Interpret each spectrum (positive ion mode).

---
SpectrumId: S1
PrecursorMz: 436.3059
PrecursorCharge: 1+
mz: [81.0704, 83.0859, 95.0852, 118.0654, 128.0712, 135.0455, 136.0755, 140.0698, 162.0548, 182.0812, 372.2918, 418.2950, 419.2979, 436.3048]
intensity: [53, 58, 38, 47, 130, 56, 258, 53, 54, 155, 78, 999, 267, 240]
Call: C25H42NO5+; most likely C25H41NO5 as [M+H]+. No structure assigned. Class: Carboxylic acids and derivatives. RT = 12.2 min.
Fragment ions: 81.0704 C6H9+ | 83.0859 C6H11+ | 118.0654 C8H8N+ | 128.0712 C6H10NO2+ | 136.0755 C8H10NO+ | 140.0698 C7H10NO2+ | 162.0548 C9H8NO2+ | 182.0812 C9H12NO3+ | 418.2950 C25H40NO4+ (loss of H2O) | 436.3048 C25H42NO5+ precursor

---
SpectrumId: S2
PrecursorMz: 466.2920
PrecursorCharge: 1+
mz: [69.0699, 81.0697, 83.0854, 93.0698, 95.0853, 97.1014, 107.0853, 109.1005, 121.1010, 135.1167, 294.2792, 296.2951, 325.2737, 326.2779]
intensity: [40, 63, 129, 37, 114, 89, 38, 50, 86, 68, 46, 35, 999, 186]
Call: Lipid: LPE 17:1 (C22H44NO7P, [M+H]+). The chain is known only by its carbons and double bonds. RT = 12.2 min.
Fragment ions: 69.0699 C5H9+ | 81.0697 C6H9+ | 83.0854 C6H11+ | 95.0853 C7H11+ | 97.1014 C7H13+ | 109.1005 C8H13+ | 121.1010 C9H13+ | 135.1167 C10H15+ | 294.2792 C19H36NO+ (loss of C3H9O6P) | 325.2737 C20H37O3+ (loss of C2H8NO4P)

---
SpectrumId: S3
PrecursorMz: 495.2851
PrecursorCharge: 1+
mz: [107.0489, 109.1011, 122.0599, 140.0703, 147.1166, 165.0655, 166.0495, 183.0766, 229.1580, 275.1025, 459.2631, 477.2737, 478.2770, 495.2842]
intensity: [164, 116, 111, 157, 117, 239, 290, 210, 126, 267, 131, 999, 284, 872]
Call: Ion formula C29H39N2O5+; adduct and structure open. RT = 12.3 min.
Fragment ions: 107.0489 C7H7O+ | 109.1011 C8H13+ | 122.0599 C7H8NO+ | 140.0703 C7H10NO2+ | 147.1166 C11H15+ | 165.0655 C8H9N2O2+ | 166.0495 C8H8NO3+ | 183.0766 C8H11N2O3+ | 229.1580 C16H21O+ | 275.1025 C14H15N2O4+ | 459.2631 C29H35N2O3+ (loss of 2 H2O) | 477.2737 C29H37N2O4+ (loss of H2O) | 495.2842 C29H39N2O5+ precursor

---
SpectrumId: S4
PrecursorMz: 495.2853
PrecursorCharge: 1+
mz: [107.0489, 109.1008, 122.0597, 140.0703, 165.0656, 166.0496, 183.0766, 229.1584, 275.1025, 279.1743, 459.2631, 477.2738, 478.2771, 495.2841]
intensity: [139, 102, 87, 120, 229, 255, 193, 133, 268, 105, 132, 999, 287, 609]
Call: Ion formula C29H39N2O5+; adduct and structure open. RT = 12.3 min.
Fragment ions: 107.0489 C7H7O+ | 109.1008 C8H13+ | 122.0597 C7H8NO+ | 140.0703 C7H10NO2+ | 165.0656 C8H9N2O2+ | 166.0496 C8H8NO3+ | 183.0766 C8H11N2O3+ | 229.1584 C16H21O+ | 275.1025 C14H15N2O4+ | 279.1743 C20H23O+ | 459.2631 C29H35N2O3+ (loss of 2 H2O) | 477.2738 C29H37N2O4+ (loss of H2O) | 495.2841 C29H39N2O5+ precursor

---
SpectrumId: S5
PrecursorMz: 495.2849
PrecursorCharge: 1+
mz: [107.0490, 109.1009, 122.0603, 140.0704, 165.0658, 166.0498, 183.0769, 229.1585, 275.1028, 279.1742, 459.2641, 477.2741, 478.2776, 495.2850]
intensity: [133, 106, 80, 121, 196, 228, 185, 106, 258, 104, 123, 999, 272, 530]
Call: C29H39N2O5+; most likely C29H38N2O5 as [M+H]+. No structure assigned. RT = 12.3 min.
Structure candidates for C29H38N2O5 [M+H]+, most likely first: Ikarugamycin epoxide, CCC1C(C)CC2C3CC4C=CC(O)=C5C(=O)NC(CCCNC(=O)C=CCC4C3C3OC3C12)C5=O 13% | Xanthobaccin C, CCC1CC2CC3C4CC=CC(=O)NCCCC5NC(=O)C(=C5O)C(=O)C=CC4CC(=O)C3C2C1C 13% | something else 74%
Fragment ions: 107.0490 C7H7O+ | 109.1009 C8H13+ | 122.0603 C7H8NO+ | 140.0704 C7H10NO2+ | 165.0658 C8H9N2O2+ | 166.0498 C8H8NO3+ | 183.0769 C8H11N2O3+ | 229.1585 C16H21O+ | 275.1028 C14H15N2O4+ | 279.1742 C20H23O+ | 459.2641 C29H35N2O3+ (loss of 2 H2O) | 477.2741 C29H37N2O4+ (loss of H2O) | 495.2850 C29H39N2O5+ precursor

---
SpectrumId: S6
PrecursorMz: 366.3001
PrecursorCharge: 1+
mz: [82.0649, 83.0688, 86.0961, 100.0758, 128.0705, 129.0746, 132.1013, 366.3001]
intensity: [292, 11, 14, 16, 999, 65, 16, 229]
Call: C22H40NO3+; most likely C22H39NO3 as [M+H]+. No structure assigned. RT = 12.4 min.
Fragment ions: 82.0649 C5H8N+ | 128.0705 C6H10NO2+ | 366.3001 C22H40NO3+ precursor

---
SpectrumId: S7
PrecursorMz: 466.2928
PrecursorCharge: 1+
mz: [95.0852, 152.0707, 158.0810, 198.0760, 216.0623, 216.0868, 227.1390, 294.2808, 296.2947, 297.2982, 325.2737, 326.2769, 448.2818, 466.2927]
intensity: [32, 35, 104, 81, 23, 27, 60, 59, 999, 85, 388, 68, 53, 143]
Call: Lipid: LPE 17:1 (C22H44NO7P, [M+H]+). RT = 12.4 min.
Fragment ions: 158.0810 C7H12NO3+ | 198.0760 C9H12NO4+ | 296.2947 C19H38NO+ (loss of C3H7O6P) | 325.2737 C20H37O3+ (loss of C2H8NO4P) | 448.2818 C22H43NO6P+ (loss of H2O) | 466.2927 C22H45NO7P+ precursor

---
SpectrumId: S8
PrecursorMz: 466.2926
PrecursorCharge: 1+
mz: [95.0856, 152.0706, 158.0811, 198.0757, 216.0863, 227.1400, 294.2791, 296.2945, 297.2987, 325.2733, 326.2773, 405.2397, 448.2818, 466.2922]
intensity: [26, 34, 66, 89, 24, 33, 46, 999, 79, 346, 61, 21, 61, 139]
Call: LPE 17:1, C22H44NO7P, [M+H]+; lysophosphatidylethanolamine by its class-specific fragments. RT = 12.4 min.
Fragment ions: 158.0811 C7H12NO3+ | 198.0757 C9H12NO4+ | 294.2791 C19H36NO+ (loss of C3H9O6P) | 296.2945 C19H38NO+ (loss of C3H7O6P) | 325.2733 C20H37O3+ (loss of C2H8NO4P) | 448.2818 C22H43NO6P+ (loss of H2O) | 466.2922 C22H45NO7P+ precursor

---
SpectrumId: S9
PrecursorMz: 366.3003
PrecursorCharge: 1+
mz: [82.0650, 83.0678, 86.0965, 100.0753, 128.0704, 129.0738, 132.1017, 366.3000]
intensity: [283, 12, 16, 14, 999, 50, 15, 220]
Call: C22H40NO3+; most likely C22H39NO3 as [M+H]+. No structure assigned. RT = 12.4 min.
Fragment ions: 82.0650 C5H8N+ | 128.0704 C6H10NO2+ | 366.3000 C22H40NO3+ precursor

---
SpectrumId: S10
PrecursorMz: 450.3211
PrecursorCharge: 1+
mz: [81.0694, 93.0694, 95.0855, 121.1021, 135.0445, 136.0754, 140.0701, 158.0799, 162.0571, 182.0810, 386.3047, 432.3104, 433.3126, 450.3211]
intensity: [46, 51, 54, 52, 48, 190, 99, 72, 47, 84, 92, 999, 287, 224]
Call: C26H44NO5+; most likely C26H43NO5 as [M+H]+. No structure assigned. RT = 12.5 min.
Structure candidates for C26H43NO5 [M+H]+, most likely first: CCCCCCCCCCCCCCC(O)CC(=O)NC(Cc1ccc(O)cc1)C(=O)O (in silico) 8% | CCCCCCC(O)CCCCCCCCCC(=O)NC(Cc1ccc(O)cc1)C(=O)O (in silico) 4% | something else 88%
Fragment ions: 81.0694 C6H9+ | 93.0694 C7H9+ | 95.0855 C7H11+ | 121.1021 C9H13+ | 135.0445 C8H7O2+ | 136.0754 C8H10NO+ | 140.0701 C7H10NO2+ | 182.0810 C9H12NO3+ | 386.3047 C25H40NO2+ (loss of CH2O2 + H2O) | 432.3104 C26H42NO4+ (loss of H2O) | 450.3211 C26H44NO5+ precursor

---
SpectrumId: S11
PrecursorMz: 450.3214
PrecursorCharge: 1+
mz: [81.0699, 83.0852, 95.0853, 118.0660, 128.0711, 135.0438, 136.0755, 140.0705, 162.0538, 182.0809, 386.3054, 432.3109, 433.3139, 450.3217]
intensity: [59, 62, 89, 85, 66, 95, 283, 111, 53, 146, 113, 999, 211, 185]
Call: Ion formula C26H44NO5+; adduct and structure open. RT = 12.5 min.
Fragment ions: 81.0699 C6H9+ | 83.0852 C6H11+ | 95.0853 C7H11+ | 118.0660 C8H8N+ | 128.0711 C6H10NO2+ | 135.0438 C8H7O2+ | 136.0755 C8H10NO+ | 140.0705 C7H10NO2+ | 182.0809 C9H12NO3+ | 386.3054 C25H40NO2+ (loss of CH2O2 + H2O) | 432.3109 C26H42NO4+ (loss of H2O) | 450.3217 C26H44NO5+ precursor

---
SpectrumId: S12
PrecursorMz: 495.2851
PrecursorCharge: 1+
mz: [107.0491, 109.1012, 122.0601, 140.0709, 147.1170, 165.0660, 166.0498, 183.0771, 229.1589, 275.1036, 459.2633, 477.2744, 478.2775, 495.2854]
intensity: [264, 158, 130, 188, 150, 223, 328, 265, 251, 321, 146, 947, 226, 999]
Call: C29H39N2O5+; most likely C29H38N2O5 as [M+H]+. No structure assigned. RT = 12.6 min.
Structure candidates for C29H38N2O5 [M+H]+, most likely first: Ikarugamycin epoxide, CCC1C(C)CC2C3CC4C=CC(O)=C5C(=O)NC(CCCNC(=O)C=CCC4C3C3OC3C12)C5=O 13% | Xanthobaccin C, CCC1CC2CC3C4CC=CC(=O)NCCCC5NC(=O)C(=C5O)C(=O)C=CC4CC(=O)C3C2C1C 13% | something else 74%
Fragment ions: 107.0491 C7H7O+ | 109.1012 C8H13+ | 122.0601 C7H8NO+ | 140.0709 C7H10NO2+ | 147.1170 C11H15+ | 165.0660 C8H9N2O2+ | 166.0498 C8H8NO3+ | 183.0771 C8H11N2O3+ | 229.1589 C16H21O+ | 275.1036 C14H15N2O4+ | 459.2633 C29H35N2O3+ (loss of 2 H2O) | 477.2744 C29H37N2O4+ (loss of H2O) | 495.2854 C29H39N2O5+ precursor

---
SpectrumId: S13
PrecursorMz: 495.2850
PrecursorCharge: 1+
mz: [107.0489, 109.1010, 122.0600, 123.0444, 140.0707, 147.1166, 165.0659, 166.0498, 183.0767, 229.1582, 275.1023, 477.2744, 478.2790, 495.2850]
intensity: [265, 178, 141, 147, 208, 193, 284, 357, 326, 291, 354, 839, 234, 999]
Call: C29H39N2O5+; most likely C29H38N2O5 as [M+H]+. No structure assigned. RT = 12.6 min.
Structure candidates for C29H38N2O5 [M+H]+, most likely first: Ikarugamycin epoxide, CCC1C(C)CC2C3CC4C=CC(O)=C5C(=O)NC(CCCNC(=O)C=CCC4C3C3OC3C12)C5=O 13% | Xanthobaccin C, CCC1CC2CC3C4CC=CC(=O)NCCCC5NC(=O)C(=C5O)C(=O)C=CC4CC(=O)C3C2C1C 13% | something else 74%
Fragment ions: 107.0489 C7H7O+ | 109.1010 C8H13+ | 122.0600 C7H8NO+ | 123.0444 C7H7O2+ | 140.0707 C7H10NO2+ | 147.1166 C11H15+ | 165.0659 C8H9N2O2+ | 166.0498 C8H8NO3+ | 183.0767 C8H11N2O3+ | 229.1582 C16H21O+ | 275.1023 C14H15N2O4+ | 477.2744 C29H37N2O4+ (loss of H2O) | 495.2850 C29H39N2O5+ precursor

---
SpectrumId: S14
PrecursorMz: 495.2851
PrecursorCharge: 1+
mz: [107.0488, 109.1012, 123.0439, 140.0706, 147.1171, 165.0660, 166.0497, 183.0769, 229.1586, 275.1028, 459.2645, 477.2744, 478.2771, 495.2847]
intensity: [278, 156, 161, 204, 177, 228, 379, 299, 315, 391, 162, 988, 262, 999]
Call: C29H39N2O5+; most likely C29H38N2O5 as [M+H]+. No structure assigned. RT = 12.6 min.
Structure candidates for C29H38N2O5 [M+H]+, most likely first: Ikarugamycin epoxide, CCC1C(C)CC2C3CC4C=CC(O)=C5C(=O)NC(CCCNC(=O)C=CCC4C3C3OC3C12)C5=O 13% | Xanthobaccin C, CCC1CC2CC3C4CC=CC(=O)NCCCC5NC(=O)C(=C5O)C(=O)C=CC4CC(=O)C3C2C1C 13% | something else 74%
Fragment ions: 107.0488 C7H7O+ | 109.1012 C8H13+ | 123.0439 C7H7O2+ | 140.0706 C7H10NO2+ | 147.1171 C11H15+ | 165.0660 C8H9N2O2+ | 166.0497 C8H8NO3+ | 183.0769 C8H11N2O3+ | 229.1586 C16H21O+ | 275.1028 C14H15N2O4+ | 459.2645 C29H35N2O3+ (loss of 2 H2O) | 477.2744 C29H37N2O4+ (loss of H2O) | 495.2847 C29H39N2O5+ precursor

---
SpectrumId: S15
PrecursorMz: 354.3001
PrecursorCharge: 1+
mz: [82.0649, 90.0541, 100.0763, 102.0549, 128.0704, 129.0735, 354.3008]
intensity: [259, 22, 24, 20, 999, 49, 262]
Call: Ion formula probably C21H40NO3+. RT = 12.6 min.
Structure candidates for C21H39NO3 [M+H]+, most likely first: C=CCCCCCCCCCOCC1CCCN1C(=O)OC(C)(C)C 15% | something else 85%
Fragment ions: 82.0649 C5H8N+ | 128.0704 C6H10NO2+ | 354.3008 C21H40NO3+ precursor

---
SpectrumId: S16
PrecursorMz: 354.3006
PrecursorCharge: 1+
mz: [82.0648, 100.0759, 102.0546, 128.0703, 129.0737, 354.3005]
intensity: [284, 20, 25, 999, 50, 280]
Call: Ion formula probably C21H40NO3+. RT = 12.6 min.
Structure candidates for C21H39NO3 [M+H]+, most likely first: C=CCCCCCCCCCOCC1CCCN1C(=O)OC(C)(C)C 15% | something else 85%
Fragment ions: 82.0648 C5H8N+ | 128.0703 C6H10NO2+ | 354.3005 C21H40NO3+ precursor

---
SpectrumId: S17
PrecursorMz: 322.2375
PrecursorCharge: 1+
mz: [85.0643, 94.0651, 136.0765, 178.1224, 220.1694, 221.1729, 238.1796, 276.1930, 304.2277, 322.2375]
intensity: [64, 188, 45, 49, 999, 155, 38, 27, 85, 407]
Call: Ion formula C19H32NO3+; adduct and structure open. RT = 12.7 min.
Fragment ions: 85.0643 C5H9O+ | 94.0651 C6H8N+ | 136.0765 C8H10NO+ (loss of C11H22O2) | 178.1224 C11H16NO+ (loss of C8H16O2) | 220.1694 C14H22NO+ (loss of C5H10O2) | 304.2277 C19H30NO2+ (loss of H2O) | 322.2375 C19H32NO3+ precursor

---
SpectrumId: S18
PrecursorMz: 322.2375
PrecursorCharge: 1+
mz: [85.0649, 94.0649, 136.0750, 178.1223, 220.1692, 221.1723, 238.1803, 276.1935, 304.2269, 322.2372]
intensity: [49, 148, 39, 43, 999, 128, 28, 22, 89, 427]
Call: Ion formula C19H32NO3+; adduct and structure open. RT = 12.7 min.
Fragment ions: 85.0649 C5H9O+ | 94.0649 C6H8N+ | 178.1223 C11H16NO+ (loss of C8H16O2) | 220.1692 C14H22NO+ (loss of C5H10O2) | 304.2269 C19H30NO2+ (loss of H2O) | 322.2372 C19H32NO3+ precursor

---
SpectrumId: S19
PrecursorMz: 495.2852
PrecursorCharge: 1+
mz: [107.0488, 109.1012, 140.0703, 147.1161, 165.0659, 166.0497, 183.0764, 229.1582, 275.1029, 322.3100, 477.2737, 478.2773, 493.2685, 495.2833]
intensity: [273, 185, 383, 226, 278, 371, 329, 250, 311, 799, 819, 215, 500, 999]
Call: C29H39N2O5+; most likely C29H38N2O5 as [M+H]+. No structure assigned. RT = 12.7 min.
Structure candidates for C29H38N2O5 [M+H]+, most likely first: Ikarugamycin epoxide, CCC1C(C)CC2C3CC4C=CC(O)=C5C(=O)NC(CCCNC(=O)C=CCC4C3C3OC3C12)C5=O 12% | Xanthobaccin C, CCC1CC2CC3C4CC=CC(=O)NCCCC5NC(=O)C(=C5O)C(=O)C=CC4CC(=O)C3C2C1C 6% | something else 82%
Fragment ions: 107.0488 C7H7O+ | 109.1012 C8H13+ | 140.0703 C7H10NO2+ | 147.1161 C11H15+ | 165.0659 C8H9N2O2+ | 166.0497 C8H8NO3+ | 183.0764 C8H11N2O3+ | 229.1582 C16H21O+ | 275.1029 C14H15N2O4+ | 477.2737 C29H37N2O4+ (loss of H2O) | 495.2833 C29H39N2O5+ precursor

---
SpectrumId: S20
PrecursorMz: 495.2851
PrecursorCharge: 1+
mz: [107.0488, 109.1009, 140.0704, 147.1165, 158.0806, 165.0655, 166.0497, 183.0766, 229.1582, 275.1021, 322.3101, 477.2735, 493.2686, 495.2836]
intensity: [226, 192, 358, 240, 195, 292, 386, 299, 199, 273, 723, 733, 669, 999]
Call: C29H39N2O5+; most likely C29H38N2O5 as [M+H]+. No structure assigned. RT = 12.8 min.
Structure candidates for C29H38N2O5 [M+H]+, most likely first: Ikarugamycin epoxide, CCC1C(C)CC2C3CC4C=CC(O)=C5C(=O)NC(CCCNC(=O)C=CCC4C3C3OC3C12)C5=O 13% | Xanthobaccin C, CCC1CC2CC3C4CC=CC(=O)NCCCC5NC(=O)C(=C5O)C(=O)C=CC4CC(=O)C3C2C1C 6% | something else 81%
Fragment ions: 107.0488 C7H7O+ | 109.1009 C8H13+ | 140.0704 C7H10NO2+ | 147.1165 C11H15+ | 158.0806 C7H12NO3+ | 165.0655 C8H9N2O2+ | 166.0497 C8H8NO3+ | 183.0766 C8H11N2O3+ | 229.1582 C16H21O+ | 275.1021 C14H15N2O4+ | 477.2735 C29H37N2O4+ (loss of H2O) | 495.2836 C29H39N2O5+ precursor

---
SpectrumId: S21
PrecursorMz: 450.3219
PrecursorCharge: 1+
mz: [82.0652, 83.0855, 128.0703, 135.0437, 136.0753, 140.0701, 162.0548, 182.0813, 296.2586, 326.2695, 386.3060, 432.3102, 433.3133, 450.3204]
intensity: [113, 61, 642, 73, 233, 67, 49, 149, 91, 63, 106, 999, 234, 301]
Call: Ion formula C26H44NO5+; adduct and structure open. RT = 12.8 min.
Fragment ions: 82.0652 C5H8N+ | 83.0855 C6H11+ | 128.0703 C6H10NO2+ | 135.0437 C8H7O2+ | 136.0753 C8H10NO+ | 140.0701 C7H10NO2+ | 162.0548 C9H8NO2+ | 182.0813 C9H12NO3+ | 296.2586 C18H34NO2+ (loss of C8H10O3) | 326.2695 C19H36NO3+ (loss of C7H8O2) | 386.3060 C25H40NO2+ (loss of CH2O2 + H2O) | 432.3102 C26H42NO4+ (loss of H2O) | 450.3204 C26H44NO5+ precursor

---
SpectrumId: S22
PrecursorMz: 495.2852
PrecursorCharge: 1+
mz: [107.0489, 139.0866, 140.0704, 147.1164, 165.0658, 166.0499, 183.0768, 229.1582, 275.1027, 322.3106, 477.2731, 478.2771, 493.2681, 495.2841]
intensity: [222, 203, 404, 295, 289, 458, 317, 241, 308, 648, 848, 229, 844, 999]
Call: C29H39N2O5+; most likely C29H38N2O5 as [M+H]+. No structure assigned. RT = 12.8 min.
Structure candidates for C29H38N2O5 [M+H]+, most likely first: Ikarugamycin epoxide, CCC1C(C)CC2C3CC4C=CC(O)=C5C(=O)NC(CCCNC(=O)C=CCC4C3C3OC3C12)C5=O 12% | Xanthobaccin C, CCC1CC2CC3C4CC=CC(=O)NCCCC5NC(=O)C(=C5O)C(=O)C=CC4CC(=O)C3C2C1C 6% | something else 82%
Fragment ions: 107.0489 C7H7O+ | 139.0866 C7H11N2O+ | 140.0704 C7H10NO2+ | 147.1164 C11H15+ | 165.0658 C8H9N2O2+ | 166.0499 C8H8NO3+ | 183.0768 C8H11N2O3+ | 229.1582 C16H21O+ | 275.1027 C14H15N2O4+ | 477.2731 C29H37N2O4+ (loss of H2O) | 495.2841 C29H39N2O5+ precursor

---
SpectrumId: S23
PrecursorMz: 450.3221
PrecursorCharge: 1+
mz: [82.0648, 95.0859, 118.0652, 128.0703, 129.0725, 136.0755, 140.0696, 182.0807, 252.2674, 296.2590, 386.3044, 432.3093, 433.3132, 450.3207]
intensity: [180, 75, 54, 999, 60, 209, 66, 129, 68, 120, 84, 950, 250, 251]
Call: Ion formula C26H44NO5+; adduct and structure open. RT = 12.8 min.
Fragment ions: 82.0648 C5H8N+ | 95.0859 C7H11+ | 118.0652 C8H8N+ | 128.0703 C6H10NO2+ | 136.0755 C8H10NO+ | 140.0696 C7H10NO2+ | 182.0807 C9H12NO3+ | 252.2674 C17H34N+ (loss of C9H10O5) | 296.2590 C18H34NO2+ (loss of C8H10O3) | 386.3044 C25H40NO2+ (loss of CH2O2 + H2O) | 432.3093 C26H42NO4+ (loss of H2O) | 450.3207 C26H44NO5+ precursor

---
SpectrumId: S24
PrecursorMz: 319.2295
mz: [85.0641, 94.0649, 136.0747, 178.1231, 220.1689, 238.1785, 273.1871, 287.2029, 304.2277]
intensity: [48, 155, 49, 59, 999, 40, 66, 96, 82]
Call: Not annotated. RT = 12.8 min

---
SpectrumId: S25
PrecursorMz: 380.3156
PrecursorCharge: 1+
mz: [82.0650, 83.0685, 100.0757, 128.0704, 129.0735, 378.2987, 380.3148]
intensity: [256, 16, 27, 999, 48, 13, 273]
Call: C23H42NO3+; most likely C23H41NO3 as [M+H]+. No structure assigned. RT = 12.9 min.
Fragment ions: 82.0650 C5H8N+ | 128.0704 C6H10NO2+ | 380.3148 C23H42NO3+ precursor

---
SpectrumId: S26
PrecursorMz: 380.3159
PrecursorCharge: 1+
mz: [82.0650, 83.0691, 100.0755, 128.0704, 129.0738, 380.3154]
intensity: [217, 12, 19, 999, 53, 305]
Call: C23H42NO3+; most likely C23H41NO3 as [M+H]+. No structure assigned. RT = 12.9 min.
Fragment ions: 82.0650 C5H8N+ | 128.0704 C6H10NO2+ | 380.3154 C23H42NO3+ precursor

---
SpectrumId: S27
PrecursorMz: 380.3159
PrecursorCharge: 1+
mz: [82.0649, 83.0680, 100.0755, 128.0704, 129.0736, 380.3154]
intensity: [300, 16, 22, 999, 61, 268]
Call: C23H42NO3+; most likely C23H41NO3 as [M+H]+. No structure assigned. RT = 12.9 min.
Fragment ions: 82.0649 C5H8N+ | 128.0704 C6H10NO2+ | 380.3154 C23H42NO3+ precursor

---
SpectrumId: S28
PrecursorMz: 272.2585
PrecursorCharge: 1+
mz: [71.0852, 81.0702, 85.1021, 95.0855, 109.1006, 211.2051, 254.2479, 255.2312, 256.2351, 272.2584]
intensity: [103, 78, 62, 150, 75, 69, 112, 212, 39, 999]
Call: C16H33NO2, seen as [M+H]+. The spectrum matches Myristoyl Ethanolamide, CCCCCCCCCCCCCC(=O)NCCO (MSI level 2). Chain isomers are possible. (Organonitrogen compounds). RT = 12.9 min.
Fragment ions: 71.0852 C5H11+ | 81.0702 C6H9+ (loss of C10H25NO2) | 85.1021 C6H13+ (loss of C10H21NO2) | 95.0855 C7H11+ (loss of C9H23NO2) | 109.1006 C8H13+ (loss of C8H21NO2) | 211.2051 C14H27O+ (loss of C2H7NO) | 254.2479 C16H32NO+ (loss of H2O) | 255.2312 C16H31O2+ (loss of NH3) | 272.2584 C16H34NO2+ precursor

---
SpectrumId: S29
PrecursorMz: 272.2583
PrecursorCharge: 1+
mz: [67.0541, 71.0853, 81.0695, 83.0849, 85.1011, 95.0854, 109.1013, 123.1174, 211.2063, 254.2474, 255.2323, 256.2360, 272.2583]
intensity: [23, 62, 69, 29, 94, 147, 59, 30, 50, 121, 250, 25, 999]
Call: Putatively Myristoyl Ethanolamide (C16H33NO2, [M+H]+): CCCCCCCCCCCCCC(=O)NCCO Lipid shorthand: NAE 14:0. Chain isomers are possible. Compound class: Organonitrogen compounds. RT = 13.0 min.
Fragment ions: 67.0541 C5H7+ | 71.0853 C5H11+ | 81.0695 C6H9+ (loss of C10H25NO2) | 83.0849 C6H11+ (loss of C10H23NO2) | 85.1011 C6H13+ (loss of C10H21NO2) | 95.0854 C7H11+ (loss of C9H23NO2) | 109.1013 C8H13+ (loss of C8H21NO2) | 123.1174 C9H15+ (loss of C7H19NO2) | 211.2063 C14H27O+ (loss of C2H7NO) | 254.2474 C16H32NO+ (loss of H2O) | 255.2323 C16H31O2+ (loss of NH3) | 272.2583 C16H34NO2+ precursor

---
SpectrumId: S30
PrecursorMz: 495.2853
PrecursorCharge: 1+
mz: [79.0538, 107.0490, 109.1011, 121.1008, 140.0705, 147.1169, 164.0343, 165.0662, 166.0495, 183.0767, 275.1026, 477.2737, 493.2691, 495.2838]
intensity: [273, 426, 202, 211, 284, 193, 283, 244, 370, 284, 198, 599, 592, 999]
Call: C29H39N2O5+; most likely C29H38N2O5 as [M+H]+. No structure assigned. RT = 13.0 min.
Fragment ions: 79.0538 C6H7+ | 107.0490 C7H7O+ | 109.1011 C8H13+ | 121.1008 C9H13+ | 140.0705 C7H10NO2+ | 147.1169 C11H15+ | 164.0343 C8H6NO3+ | 165.0662 C8H9N2O2+ | 166.0495 C8H8NO3+ | 183.0767 C8H11N2O3+ | 275.1026 C14H15N2O4+ | 477.2737 C29H37N2O4+ (loss of H2O) | 495.2838 C29H39N2O5+ precursor

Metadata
Organism: Pseudoalteromonas
Acquired on: impact II
Extract: fresh (wet) material
Material: bacterial culture from coral isolate
